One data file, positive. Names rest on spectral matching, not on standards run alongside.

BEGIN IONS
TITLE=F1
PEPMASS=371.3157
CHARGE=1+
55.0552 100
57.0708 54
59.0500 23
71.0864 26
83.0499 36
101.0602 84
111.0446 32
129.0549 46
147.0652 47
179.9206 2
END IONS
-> Neutral formula C22H42O4 ([M+H]+); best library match Di(2-ethylhexyl) adipate, SMILES CCCCC(CC)COC(=O)CCCCC(=O)OCC(CC)CCCC. Observed at 761 s. Energy setting: 60.
Peaks: m/z 55.0552 C4H7+; m/z 57.0708 C4H9+ (piece *CCCC); m/z 59.0500 C3H7O+; m/z 71.0864 C5H11+; m/z 83.0499 C5H7O+; m/z 101.0602 C5H9O2+; m/z 111.0446 C6H7O2+; m/z 129.0549 C6H9O3+

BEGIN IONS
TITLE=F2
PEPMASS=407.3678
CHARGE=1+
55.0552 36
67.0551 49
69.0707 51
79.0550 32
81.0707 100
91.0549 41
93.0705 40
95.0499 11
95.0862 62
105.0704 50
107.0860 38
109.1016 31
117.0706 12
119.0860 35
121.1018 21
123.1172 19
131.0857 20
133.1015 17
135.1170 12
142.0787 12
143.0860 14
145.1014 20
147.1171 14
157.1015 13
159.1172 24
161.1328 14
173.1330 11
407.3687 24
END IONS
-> Ion formula C30H47+; adduct and structure open. Observed at 716 s. Energy setting: 60.
Peaks: m/z 55.0552 C4H7+; m/z 67.0551 C5H7+; m/z 69.0707 C5H9+; m/z 79.0550 C6H7+; m/z 81.0707 C6H9+; m/z 91.0549 C7H7+; m/z 93.0705 C7H9+; m/z 95.0862 C7H11+; m/z 105.0704 C8H9+; m/z 107.0860 C8H11+; m/z 109.1016 C8H13+; m/z 117.0706 C9H9+; m/z 119.0860 C9H11+; m/z 121.1018 C9H13+; m/z 123.1172 C9H15+; m/z 131.0857 C10H11+; m/z 133.1015 C10H13+; m/z 135.1170 C10H15+; m/z 142.0787 C11H10+•; m/z 143.0860 C11H11+; m/z 145.1014 C11H13+; m/z 147.1171 C11H15+; m/z 157.1015 C12H13+; m/z 159.1172 C12H15+; m/z 161.1328 C12H17+; m/z 173.1330 C13H17+; m/z 407.3687 precursor

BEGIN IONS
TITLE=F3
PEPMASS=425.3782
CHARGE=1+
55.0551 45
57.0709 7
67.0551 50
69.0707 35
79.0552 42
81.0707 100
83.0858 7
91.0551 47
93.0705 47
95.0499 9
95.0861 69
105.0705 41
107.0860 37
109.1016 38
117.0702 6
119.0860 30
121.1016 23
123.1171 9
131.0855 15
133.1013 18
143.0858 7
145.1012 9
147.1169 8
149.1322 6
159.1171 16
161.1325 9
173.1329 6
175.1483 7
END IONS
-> Ion formula C30H49O+; adduct and structure open. Observed at 738 s. Energy setting: 60.
Peaks: m/z 55.0551 C4H7+; m/z 57.0709 C4H9+; m/z 67.0551 C5H7+; m/z 69.0707 C5H9+; m/z 79.0552 C6H7+; m/z 81.0707 C6H9+; m/z 83.0858 C6H11+; m/z 91.0551 C7H7+; m/z 93.0705 C7H9+; m/z 95.0499 C6H7O+; m/z 95.0861 C7H11+; m/z 105.0705 C8H9+; m/z 107.0860 C8H11+; m/z 109.1016 C8H13+; m/z 117.0702 C9H9+; m/z 119.0860 C9H11+; m/z 121.1016 C9H13+; m/z 123.1171 C9H15+; m/z 131.0855 C10H11+; m/z 133.1013 C10H13+; m/z 143.0858 C11H11+; m/z 145.1012 C11H13+; m/z 147.1169 C11H15+; m/z 159.1171 C12H15+; m/z 161.1325 C12H17+; m/z 173.1329 C13H17+; m/z 175.1483 C13H19+

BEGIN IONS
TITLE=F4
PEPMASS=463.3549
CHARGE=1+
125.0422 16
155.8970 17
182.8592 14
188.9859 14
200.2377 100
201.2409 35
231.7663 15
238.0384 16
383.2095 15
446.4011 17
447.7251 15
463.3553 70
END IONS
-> No confident match or formula. Observed at 754 s. Energy setting: 60.

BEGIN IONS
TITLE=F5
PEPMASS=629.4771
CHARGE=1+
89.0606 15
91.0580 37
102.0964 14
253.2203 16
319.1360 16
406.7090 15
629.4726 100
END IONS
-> Not annotated. Observed at 742 s. Energy setting: 60.

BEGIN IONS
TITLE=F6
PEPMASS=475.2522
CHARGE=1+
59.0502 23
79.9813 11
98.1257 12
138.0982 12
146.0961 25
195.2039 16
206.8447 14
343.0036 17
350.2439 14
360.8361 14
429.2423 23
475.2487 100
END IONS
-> Unknown. Observed at 735 s. Energy setting: 60.

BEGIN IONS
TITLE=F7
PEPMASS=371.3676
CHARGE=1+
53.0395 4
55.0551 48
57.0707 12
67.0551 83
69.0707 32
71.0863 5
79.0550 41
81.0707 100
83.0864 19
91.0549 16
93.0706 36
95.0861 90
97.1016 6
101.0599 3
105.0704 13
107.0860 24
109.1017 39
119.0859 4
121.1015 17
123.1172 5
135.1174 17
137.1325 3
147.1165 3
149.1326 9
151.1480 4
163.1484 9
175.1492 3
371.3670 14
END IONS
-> Ion formula C27H47+; adduct and structure open. Observed at 726 s. Energy setting: 60.
Peaks: m/z 53.0395 C4H5+; m/z 55.0551 C4H7+; m/z 57.0707 C4H9+; m/z 67.0551 C5H7+; m/z 69.0707 C5H9+; m/z 71.0863 C5H11+; m/z 79.0550 C6H7+; m/z 81.0707 C6H9+; m/z 83.0864 C6H11+; m/z 91.0549 C7H7+; m/z 93.0706 C7H9+; m/z 95.0861 C7H11+; m/z 97.1016 C7H13+; m/z 105.0704 C8H9+; m/z 107.0860 C8H11+; m/z 109.1017 C8H13+; m/z 121.1015 C9H13+; m/z 123.1172 C9H15+; m/z 135.1174 C10H15+; m/z 149.1326 C11H17+; m/z 163.1484 C12H19+; m/z 371.3670 precursor

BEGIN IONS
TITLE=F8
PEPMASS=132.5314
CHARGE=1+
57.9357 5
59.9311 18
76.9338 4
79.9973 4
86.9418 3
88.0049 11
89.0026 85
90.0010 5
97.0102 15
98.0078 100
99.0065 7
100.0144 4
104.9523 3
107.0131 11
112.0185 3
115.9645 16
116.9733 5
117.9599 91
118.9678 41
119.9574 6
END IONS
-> Unassigned. Observed at 750 s. Energy setting: 60.

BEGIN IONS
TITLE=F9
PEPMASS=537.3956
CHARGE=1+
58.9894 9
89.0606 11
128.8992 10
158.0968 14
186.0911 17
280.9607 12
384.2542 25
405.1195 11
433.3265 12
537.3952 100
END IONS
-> Not annotated. Observed at 722 s. Energy setting: 60.

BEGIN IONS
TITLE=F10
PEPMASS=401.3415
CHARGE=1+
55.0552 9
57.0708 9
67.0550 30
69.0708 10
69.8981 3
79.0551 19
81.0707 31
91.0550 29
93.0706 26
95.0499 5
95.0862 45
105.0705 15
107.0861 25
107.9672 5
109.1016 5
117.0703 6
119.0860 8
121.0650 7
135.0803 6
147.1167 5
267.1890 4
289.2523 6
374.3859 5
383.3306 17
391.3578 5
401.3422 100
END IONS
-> Ion formula C27H45O2+; adduct and structure open. Observed at 748 s. Energy setting: 60.
Peaks: m/z 55.0552 C4H7+; m/z 57.0708 C4H9+; m/z 67.0550 C5H7+; m/z 69.0708 C5H9+; m/z 79.0551 C6H7+; m/z 81.0707 C6H9+; m/z 91.0550 C7H7+; m/z 93.0706 C7H9+; m/z 95.0499 C6H7O+; m/z 95.0862 C7H11+; m/z 105.0705 C8H9+; m/z 107.0861 C8H11+; m/z 109.1016 C8H13+; m/z 117.0703 C9H9+; m/z 119.0860 C9H11+; m/z 121.0650 C8H9O+; m/z 135.0803 C9H11O+; m/z 401.3422 precursor

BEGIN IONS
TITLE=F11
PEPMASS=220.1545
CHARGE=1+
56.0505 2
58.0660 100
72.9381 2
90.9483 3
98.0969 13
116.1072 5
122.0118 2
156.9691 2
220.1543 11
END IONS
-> Ion formula C10H22NO4+; adduct and structure open. Observed at 735 s. Energy setting: 60.
Peaks: m/z 58.0660 C3H8N+; m/z 98.0969 C6H12N+; m/z 116.1072 C6H14NO+; m/z 220.1543 precursor

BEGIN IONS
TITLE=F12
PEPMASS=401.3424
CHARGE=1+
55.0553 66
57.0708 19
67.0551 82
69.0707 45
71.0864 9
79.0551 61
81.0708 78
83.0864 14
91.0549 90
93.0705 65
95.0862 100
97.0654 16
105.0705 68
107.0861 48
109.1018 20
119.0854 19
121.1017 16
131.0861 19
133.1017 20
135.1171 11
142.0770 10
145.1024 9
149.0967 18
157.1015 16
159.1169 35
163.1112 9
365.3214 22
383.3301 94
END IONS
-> Ion formula C27H45O2+; adduct and structure open. Observed at 720 s. Energy setting: 60.
Peaks: m/z 55.0553 C4H7+; m/z 57.0708 C4H9+; m/z 67.0551 C5H7+; m/z 69.0707 C5H9+; m/z 71.0864 C5H11+; m/z 79.0551 C6H7+; m/z 81.0708 C6H9+; m/z 83.0864 C6H11+; m/z 91.0549 C7H7+; m/z 93.0705 C7H9+; m/z 95.0862 C7H11+; m/z 97.0654 C6H9O+; m/z 105.0705 C8H9+; m/z 107.0861 C8H11+; m/z 109.1018 C8H13+; m/z 119.0854 C9H11+; m/z 121.1017 C9H13+; m/z 131.0861 C10H11+; m/z 133.1017 C10H13+; m/z 135.1171 C10H15+; m/z 145.1024 C11H13+; m/z 149.0967 C10H13O+; m/z 157.1015 C12H13+; m/z 159.1169 C12H15+; m/z 365.3214 C27H41+ (2 H2O lost)
Ranked candidates for C27H44O2 [M+H]+: alfacalcidol, C=C1C(=CC=C2CCCC3(C)C2CCC3C(C)CCCC(C)C)CC(O)CC1O 0.20; Calcidiol, C=C1CCC(O)CC1=CC=C1CCCC2(C)C1CCC2C(C)CCCC(C)(C)O 0.09; C=C1C(=CC=C2CCCC3(C)C2CCC3C(C)CCCC(C)(C)O)CCCC1O 0.06; C=C1CC(O)C(O)CC1=CC=C1CCCC2(C)C1CCC2C(C)CCCC(C)C 0.06; something else 0.59

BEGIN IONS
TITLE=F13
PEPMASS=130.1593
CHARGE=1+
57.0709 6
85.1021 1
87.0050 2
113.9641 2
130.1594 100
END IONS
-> Ion formula C8H20N+; adduct and structure open. Observed at 778 s. Energy setting: 60.
Peaks: m/z 57.0709 C4H9+ (C4H11N lost); m/z 85.1021 C6H13+ (C2H7N lost); m/z 130.1594 precursor

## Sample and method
Organism or sample type: Rattus norvegicus
Mass spectrometer: Thermo Q Exactive Orbitrap
Material: feces
Health: healthy control
Treatment: normal saline (control)
Sample: chromatography: Reversed phase; ACQUITY UPLC HSS T3 (100 x 2.1mm, 1.8um); duration: 2 weeks; sample source: normal saline
Project: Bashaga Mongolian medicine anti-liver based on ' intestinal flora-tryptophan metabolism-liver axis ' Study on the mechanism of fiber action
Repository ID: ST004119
